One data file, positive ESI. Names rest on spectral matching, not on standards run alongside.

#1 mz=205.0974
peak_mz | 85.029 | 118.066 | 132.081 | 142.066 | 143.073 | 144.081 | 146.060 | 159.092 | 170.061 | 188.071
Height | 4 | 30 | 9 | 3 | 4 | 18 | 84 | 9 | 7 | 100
label | - | C8H8N+ loss of C3H5NO2 | C9H10N+ loss of C2H3NO2 | C10H8N+ loss of CH5NO2 | - | C10H10N+ loss of CH3NO2 | C9H8NO+ loss of C2H5NO | C10H11N2+ loss of CH2O2 | C11H8NO+ loss of H2O + NH3 | C11H10NO2+ loss of NH3
Result: Neutral formula C11H12N2O2 ([M+H]+); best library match Tryptophan, SMILES NC(Cc1c[nH]c2ccccc12)C(=O)O. Ambiguous: O=C(O)CNCc1c[nH]c2ccccc12 fits too. RT = 0.6 min

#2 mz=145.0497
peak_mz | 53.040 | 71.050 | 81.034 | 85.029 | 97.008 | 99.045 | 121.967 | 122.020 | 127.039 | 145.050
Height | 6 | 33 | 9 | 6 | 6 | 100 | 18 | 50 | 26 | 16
label | C4H5+ loss of C2H4O4 | C4H7O+ loss of C2H2O3 | C5H5O+ loss of CH2O2 + H2O | C4H5O2+ loss of C2H4O2 | - | C5H7O2+ loss of CH2O2 | - | - | C6H7O3+ loss of H2O | C6H9O4+ (precursor)
Result: Composition C6H9O4+; not identified further. RT = 0.6 min

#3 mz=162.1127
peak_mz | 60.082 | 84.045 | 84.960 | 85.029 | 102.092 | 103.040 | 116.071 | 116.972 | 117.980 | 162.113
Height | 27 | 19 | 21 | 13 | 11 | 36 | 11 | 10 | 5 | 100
label | C3H10N+ loss of C4H6O3 | C4H6NO+ loss of C3H10O2 | - | C4H5O2+ loss of C3H11NO | C5H12NO+ loss of C2H4O2 | C4H7O3+ loss of C3H9N | C5H10NO2+ loss of C2H6O | - | - | C7H16NO3+ (precursor)
Result: Composition C7H16NO3+; not identified further. RT = 0.6 min

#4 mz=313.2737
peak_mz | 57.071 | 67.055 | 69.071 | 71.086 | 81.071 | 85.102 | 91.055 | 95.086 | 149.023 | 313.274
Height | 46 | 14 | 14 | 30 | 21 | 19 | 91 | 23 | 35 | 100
label | C4H9+ | C5H7+ | C5H9+ | C5H11+ | C6H9+ | C6H13+ | C7H7+ | C7H11+ | - | C19H37O3+ (precursor)
Result: Composition C19H37O3+; not identified further. RT = 0.6 min

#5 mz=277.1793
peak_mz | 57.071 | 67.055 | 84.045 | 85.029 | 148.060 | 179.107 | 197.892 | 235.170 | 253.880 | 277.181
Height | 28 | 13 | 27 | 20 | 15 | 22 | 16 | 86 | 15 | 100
label | C4H9+ | C5H7+ | - | C4H5O2+ loss of C13H20O | - | C11H15O2+ loss of C6H10O | - | C15H23O2+ loss of C2H2O | - | C17H25O3+ (precursor)
Result: Composition C17H25O3+; not identified further. RT = 0.7 min.
Possible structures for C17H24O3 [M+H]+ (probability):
(2,6-ditert-butyl-4-formylphenyl) acetate, CC(=O)Oc1c(C(C)(C)C)cc(C=O)cc1C(C)(C)C 0.38
not listed 0.62

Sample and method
Organism or sample type: Mus musculus
MS platform: Q Exactive Plus
Study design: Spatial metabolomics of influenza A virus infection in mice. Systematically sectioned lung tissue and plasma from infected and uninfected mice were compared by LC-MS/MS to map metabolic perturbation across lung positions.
Run details: latitude and longitude as deposited: 35.19 N, 97.44 W; treatment: influenza A virus infection; health: influenza; method: C8 reverse phase, positive polarity, ddMS2, Q Exactive Plus; material: lung tissue; extract: methanol-water then dichloromethane-methanol
Data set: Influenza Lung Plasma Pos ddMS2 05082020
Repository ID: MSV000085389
